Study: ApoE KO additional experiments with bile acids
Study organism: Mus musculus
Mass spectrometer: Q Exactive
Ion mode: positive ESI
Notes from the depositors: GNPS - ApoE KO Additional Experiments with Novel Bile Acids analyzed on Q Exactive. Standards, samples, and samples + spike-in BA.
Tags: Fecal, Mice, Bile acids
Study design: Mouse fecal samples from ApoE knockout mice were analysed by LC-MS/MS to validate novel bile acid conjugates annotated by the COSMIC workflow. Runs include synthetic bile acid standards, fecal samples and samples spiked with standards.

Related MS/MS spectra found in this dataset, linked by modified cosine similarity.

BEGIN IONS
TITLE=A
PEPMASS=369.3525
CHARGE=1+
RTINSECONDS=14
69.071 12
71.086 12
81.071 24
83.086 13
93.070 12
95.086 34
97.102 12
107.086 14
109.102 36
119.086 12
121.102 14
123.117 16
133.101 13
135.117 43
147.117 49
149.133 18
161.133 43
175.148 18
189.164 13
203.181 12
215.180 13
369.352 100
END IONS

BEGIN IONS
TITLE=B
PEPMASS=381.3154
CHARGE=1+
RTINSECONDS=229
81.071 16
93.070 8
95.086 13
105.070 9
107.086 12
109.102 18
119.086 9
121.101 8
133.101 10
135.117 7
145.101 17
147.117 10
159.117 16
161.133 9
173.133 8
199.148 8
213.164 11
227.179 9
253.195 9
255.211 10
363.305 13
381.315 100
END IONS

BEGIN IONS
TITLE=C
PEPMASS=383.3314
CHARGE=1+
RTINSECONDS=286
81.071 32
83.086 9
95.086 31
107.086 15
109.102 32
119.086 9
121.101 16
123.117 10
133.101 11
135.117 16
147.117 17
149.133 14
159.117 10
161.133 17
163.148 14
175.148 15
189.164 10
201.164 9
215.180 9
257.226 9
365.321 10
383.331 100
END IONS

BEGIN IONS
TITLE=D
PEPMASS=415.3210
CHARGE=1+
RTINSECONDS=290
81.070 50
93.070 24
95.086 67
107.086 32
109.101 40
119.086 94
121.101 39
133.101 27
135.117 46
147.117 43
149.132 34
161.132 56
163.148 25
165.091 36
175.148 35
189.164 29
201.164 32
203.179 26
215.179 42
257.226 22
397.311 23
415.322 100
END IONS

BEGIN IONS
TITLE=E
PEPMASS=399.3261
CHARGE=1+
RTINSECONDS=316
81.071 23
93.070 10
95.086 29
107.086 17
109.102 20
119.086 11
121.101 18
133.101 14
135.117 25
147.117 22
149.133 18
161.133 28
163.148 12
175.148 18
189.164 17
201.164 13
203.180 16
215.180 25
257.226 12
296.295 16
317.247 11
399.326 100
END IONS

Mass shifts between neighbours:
C - B: 2.016 (+H2)
D - C: 31.990 (+O2)
E - C: 15.995 (+O)
C - A: 13.979 (+O -H2)

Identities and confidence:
C: Peaks explained: 109.102 C8H13+, 95.086 C7H11+, 81.071 C6H9+. Neutral formula C27H44O2 ([M+H-H2O]+); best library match 24-oxocholesterol (LMST01010133), SMILES CC(C)C(=O)CCC(C)C1CCC2C3CC=C4CC(O)CCC4(C)C3CCC12C.
B: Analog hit: 24-oxocholesterol (LMST01010133) | CC(C)C(=O)CCC(C)C1CCC2C3CC=C4CC(O)CCC4(C)C3CCC12C | [M+H-H2O]+ | delta -2.0157 | -H2. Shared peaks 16, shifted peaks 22. Ion formula C27H41O+. Treat the relationship as a lead only.
D: The ion is C27H43O3+.
E: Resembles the [M+H-2H2O]+ spectrum of ChenoDeoxyCholic acid (CC(CCC(=O)O)C1CCC2C3C(O)CC4CC(O)CCC4(C)C3CCC12C, m/z 357.2788); the precursor differs by +C3H6. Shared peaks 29, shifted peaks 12. That gives C27H43O2+.
A: The ion is C27H45+.
